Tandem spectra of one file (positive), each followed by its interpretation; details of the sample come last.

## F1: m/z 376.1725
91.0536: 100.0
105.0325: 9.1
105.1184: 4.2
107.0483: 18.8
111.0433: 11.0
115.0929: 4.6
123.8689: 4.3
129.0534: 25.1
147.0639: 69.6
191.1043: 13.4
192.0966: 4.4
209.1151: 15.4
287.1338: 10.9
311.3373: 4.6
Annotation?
Best ion formula, uncertain: C20H26NO6+. (p = 0.84). RT = 8.2 min.
Fragment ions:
  287.1338 = C13H21NO6+•
  209.1151 = C12H17O3+
  191.1043 = C12H15O2+
  147.0639 = C6H11O4+
  129.0534 = C6H9O3+
  111.0433 = C6H7O2+
  107.0483 = C7H7O+
  105.0325 = C7H5O+
  91.0536 = C7H7+

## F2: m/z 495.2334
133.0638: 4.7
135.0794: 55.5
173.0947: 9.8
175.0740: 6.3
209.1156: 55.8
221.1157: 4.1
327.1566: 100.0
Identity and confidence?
The ion is C29H35O7+. (p = 0.95). RT = 9.1 min.
Fragment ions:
  327.1566 = C20H23O4+
  221.1157 = C13H17O3+
  209.1156 = C12H17O3+
  175.0740 = C11H11O2+
  173.0947 = C12H13O+
  135.0794 = C9H11O+
  133.0638 = C9H9O+

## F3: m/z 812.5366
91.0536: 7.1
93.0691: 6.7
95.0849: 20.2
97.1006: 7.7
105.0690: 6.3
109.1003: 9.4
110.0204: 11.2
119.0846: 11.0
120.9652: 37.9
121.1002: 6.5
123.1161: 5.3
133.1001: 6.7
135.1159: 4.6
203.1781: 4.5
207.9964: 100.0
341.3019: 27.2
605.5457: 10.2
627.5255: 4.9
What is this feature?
The ion is C44H79NO10P+. Class: Glycerophospholipids. (p = 1.00). RT = 11.5 min.
Fragment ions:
  605.5457 = C39H73O4+
  341.3019 = C21H41O3+
  203.1781 = C15H23+
  135.1159 = C10H15+
  133.1001 = C10H13+
  123.1161 = C9H15+
  121.1002 = C9H13+
  119.0846 = C9H11+
  109.1003 = C8H13+
  105.0690 = C8H9+
  97.1006 = C7H13+
  95.0849 = C7H11+
  93.0691 = C7H9+
  91.0536 = C7H7+

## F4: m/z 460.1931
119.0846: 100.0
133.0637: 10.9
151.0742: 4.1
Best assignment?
Ion C24H30NO8+; neutral C24H26O8, RDBE 12; structure open. RT = 12.4 min.
Fragment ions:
  151.0742 = C9H11O2+
  133.0637 = C9H9O+
  119.0846 = C9H11+

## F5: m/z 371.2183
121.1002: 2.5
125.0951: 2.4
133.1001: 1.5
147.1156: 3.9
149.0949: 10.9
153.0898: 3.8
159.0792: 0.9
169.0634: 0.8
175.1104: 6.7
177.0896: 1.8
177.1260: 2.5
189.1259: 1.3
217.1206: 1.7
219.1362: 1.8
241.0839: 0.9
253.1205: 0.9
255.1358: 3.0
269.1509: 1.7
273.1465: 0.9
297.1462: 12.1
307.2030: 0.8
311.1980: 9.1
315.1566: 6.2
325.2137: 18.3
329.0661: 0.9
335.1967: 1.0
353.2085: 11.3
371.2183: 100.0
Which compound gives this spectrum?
The ion is C23H31O4+. (p = 0.99). RT = 12.7 min.
Fragment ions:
  371.2183 = C23H31O4+ precursor
  353.2085 = C23H29O3+ loss of H2O
  335.1967 = C23H27O2+ loss of 2 H2O
  325.2137 = C22H29O2+ loss of CH2O2
  315.1566 = C19H23O4+ loss of C4H8
  311.1980 = C21H27O2+ loss of C2H4O2
  307.2030 = C22H27O+ loss of CH2O2 + H2O
  297.1462 = C19H21O3+ loss of C4H10O
  273.1465 = C17H21O3+ loss of C6H10O
  269.1509 = C18H21O2+
  255.1358 = C17H19O2+
  253.1205 = C17H17O2+
  241.0839 = C15H13O3+
  219.1362 = C14H19O2+
  217.1206 = C14H17O2+
  189.1259 = C13H17O+
  177.1260 = C12H17O+
  177.0896 = C11H13O2+
  175.1104 = C12H15O+
  169.0634 = C12H9O+
  159.0792 = C11H11O+
  153.0898 = C9H13O2+
  149.0949 = C10H13O+
  147.1156 = C11H15+
  133.1001 = C10H13+
  125.0951 = C8H13O+
  121.1002 = C9H13+

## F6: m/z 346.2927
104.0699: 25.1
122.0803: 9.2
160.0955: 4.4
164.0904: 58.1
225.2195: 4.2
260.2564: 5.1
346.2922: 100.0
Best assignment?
Ion C19H40NO4+, likely [M+H]+ of C19H39NO4; structure open. (p = 0.73). RT = 13.3 min.
Ranked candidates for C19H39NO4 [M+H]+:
  CCCCCCCCCCCCC[N+](CCO)(CCO)CC(=O)[O-] (in silico) (15%)
  other (85%)
Fragment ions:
  346.2922 = C19H40NO4+ precursor
  260.2564 = C15H34NO2+ loss of C4H6O2
  225.2195 = C15H29O+
  164.0904 = C6H14NO4+
  160.0955 = C7H14NO3+
  122.0803 = C4H12NO3+
  104.0699 = C4H10NO2+

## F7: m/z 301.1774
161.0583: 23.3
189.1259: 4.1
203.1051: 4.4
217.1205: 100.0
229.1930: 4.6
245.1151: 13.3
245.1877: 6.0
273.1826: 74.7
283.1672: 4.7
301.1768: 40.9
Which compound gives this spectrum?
The ion is C19H25O3+. (p = 0.98). RT = 13.3 min.
Fragment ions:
  301.1768 = C19H25O3+ precursor
  283.1672 = C19H23O2+ loss of H2O
  273.1826 = C18H25O2+ loss of CO
  245.1877 = C17H25O+ loss of C2O2
  245.1151 = C15H17O3+ loss of C4H8
  229.1930 = C17H25+ loss of C2O3
  217.1205 = C14H17O2+ loss of C5H8O
  203.1051 = C13H15O2+ loss of C6H10O
  189.1259 = C13H17O+
  161.0583 = C10H9O2+

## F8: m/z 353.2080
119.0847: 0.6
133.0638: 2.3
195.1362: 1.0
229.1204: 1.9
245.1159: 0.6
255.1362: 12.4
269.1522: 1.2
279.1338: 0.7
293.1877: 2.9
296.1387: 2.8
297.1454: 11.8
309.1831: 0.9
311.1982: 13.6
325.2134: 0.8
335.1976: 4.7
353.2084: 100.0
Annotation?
The ion is C23H29O3+. (p = 0.97). RT = 13.5 min.
Fragment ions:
  353.2084 = C23H29O3+ precursor
  335.1976 = C23H27O2+ loss of H2O
  325.2134 = C22H29O2+ loss of CO
  311.1982 = C21H27O2+ loss of C2H2O
  309.1831 = C21H25O2+ loss of C2H4O
  297.1454 = C19H21O3+ loss of C4H8
  296.1387 = C19H20O3+•
  293.1877 = C21H25O+ loss of C2H4O2
  269.1522 = C18H21O2+ loss of C5H8O
  255.1362 = C17H19O2+ loss of C6H10O
  245.1159 = C15H17O3+
  229.1204 = C15H17O2+
  195.1362 = C12H19O2+
  133.0638 = C9H9O+
  119.0847 = C9H11+

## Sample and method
Organism or sample type: Homo sapiens
Acquired on: LTQ Orbitrap Velos
Study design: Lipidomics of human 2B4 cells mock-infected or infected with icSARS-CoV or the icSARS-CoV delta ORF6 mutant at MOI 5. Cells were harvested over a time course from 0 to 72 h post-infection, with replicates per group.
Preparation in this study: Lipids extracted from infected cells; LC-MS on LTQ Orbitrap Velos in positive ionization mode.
Sample metadata: treatment: icSARS-CoV delta ORF6 mutant infection; strain: 2B4; time: 48 h post-infection; material: cells; method: lipidomics, positive ionization, LTQ Orbitrap Velos; dose: MOI 5
Data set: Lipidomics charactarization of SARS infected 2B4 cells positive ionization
